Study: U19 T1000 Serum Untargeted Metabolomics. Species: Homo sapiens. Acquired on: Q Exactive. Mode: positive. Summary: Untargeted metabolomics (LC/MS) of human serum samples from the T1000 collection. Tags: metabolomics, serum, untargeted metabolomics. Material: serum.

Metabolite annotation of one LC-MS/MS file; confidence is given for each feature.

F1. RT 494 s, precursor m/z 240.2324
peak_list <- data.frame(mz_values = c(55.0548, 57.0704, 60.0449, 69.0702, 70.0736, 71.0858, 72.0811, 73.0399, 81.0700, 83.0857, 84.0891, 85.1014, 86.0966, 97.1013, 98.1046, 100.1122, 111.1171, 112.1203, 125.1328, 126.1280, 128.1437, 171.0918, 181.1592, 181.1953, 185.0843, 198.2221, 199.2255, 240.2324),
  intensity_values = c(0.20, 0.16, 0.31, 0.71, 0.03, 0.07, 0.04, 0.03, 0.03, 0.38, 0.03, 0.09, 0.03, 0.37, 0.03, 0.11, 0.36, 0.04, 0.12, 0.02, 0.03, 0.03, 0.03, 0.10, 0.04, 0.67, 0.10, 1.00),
  ion = c("C4H7+", "C4H9+", "C2H6NO+", "C5H9+", NA, "C5H11+", "C4H10N+", NA, NA, "C6H11+", NA, "C6H13+", NA, "C7H13+", NA, "C6H14N+", "C8H15+", NA, "C9H17+", NA, "C8H18N+", NA, "C12H21O+ (C3H9N lost)", "C13H25+ (C2H5NO lost)", NA, "C13H28N+ (C2H2O lost)", NA, "precursor"))
What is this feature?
Ion formula C15H30NO+; adduct and structure open.

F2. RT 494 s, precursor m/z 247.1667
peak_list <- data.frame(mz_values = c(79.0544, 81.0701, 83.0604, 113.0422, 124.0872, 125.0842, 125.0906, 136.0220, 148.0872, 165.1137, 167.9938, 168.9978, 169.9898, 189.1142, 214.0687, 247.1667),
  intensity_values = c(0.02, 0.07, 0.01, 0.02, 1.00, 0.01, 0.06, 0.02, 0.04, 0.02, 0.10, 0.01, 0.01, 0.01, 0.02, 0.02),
  ion = c(NA, "C6H9+", NA, NA, "C6H10N3+", NA, NA, NA, NA, NA, NA, NA, NA, NA, NA, "precursor"))
What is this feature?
Ion formula C12H19N6+; adduct and structure open.

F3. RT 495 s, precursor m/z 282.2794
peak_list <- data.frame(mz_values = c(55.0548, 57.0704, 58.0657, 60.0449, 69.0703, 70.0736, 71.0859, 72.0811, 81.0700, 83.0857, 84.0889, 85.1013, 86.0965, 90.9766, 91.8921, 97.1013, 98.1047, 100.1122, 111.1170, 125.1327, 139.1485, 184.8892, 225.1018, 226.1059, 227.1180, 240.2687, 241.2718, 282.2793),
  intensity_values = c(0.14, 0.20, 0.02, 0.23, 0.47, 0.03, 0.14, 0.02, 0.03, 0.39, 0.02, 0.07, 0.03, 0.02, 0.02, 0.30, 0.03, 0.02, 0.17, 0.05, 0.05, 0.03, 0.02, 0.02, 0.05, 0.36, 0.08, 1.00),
  ion = c("C4H7+", "C4H9+", NA, "C2H6NO+", "C5H9+", NA, "C5H11+", "C4H10N+", "C6H9+", "C6H11+", NA, "C6H13+", "C5H12N+", NA, NA, "C7H13+", NA, "C6H14N+", "C8H15+", "C9H17+", "C10H19+", NA, NA, NA, NA, "C16H34N+ (C2H2O lost)", NA, "precursor"))
What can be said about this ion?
Ion formula C18H36NO+; adduct and structure open.
Structure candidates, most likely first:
44% N-[(E)-hexadec-2-enyl]acetamide, CCCCCCCCCCCCCC=CCNC(C)=O as [M+H]+
8% N-[(2S,3R)-3-hydroxyhexadecan-2-yl]acetamide, CCCCCCCCCCCCCC(O)C(C)NC(C)=O as [M+H-H2O]+
48% something else

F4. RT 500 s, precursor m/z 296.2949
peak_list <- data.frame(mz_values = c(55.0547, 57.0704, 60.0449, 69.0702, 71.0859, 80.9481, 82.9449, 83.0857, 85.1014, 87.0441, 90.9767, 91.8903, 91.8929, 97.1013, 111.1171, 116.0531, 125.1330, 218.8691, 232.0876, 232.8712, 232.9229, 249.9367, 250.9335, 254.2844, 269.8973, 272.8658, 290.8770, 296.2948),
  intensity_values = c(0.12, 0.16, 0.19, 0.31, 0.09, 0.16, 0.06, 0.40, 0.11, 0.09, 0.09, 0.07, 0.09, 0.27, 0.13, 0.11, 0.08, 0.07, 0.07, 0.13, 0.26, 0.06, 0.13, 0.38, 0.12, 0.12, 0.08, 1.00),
  ion = c("C4H7+", "C4H9+", "C2H6NO+", "C5H9+", "C5H11+", NA, NA, "C6H11+", "C6H13+", NA, NA, NA, NA, "C7H13+", "C8H15+", NA, "C9H17+", NA, NA, NA, NA, NA, NA, "C17H36N+ (C2H2O lost)", NA, NA, NA, "precursor"))
Which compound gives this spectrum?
Ion formula C19H38NO+; adduct and structure open.
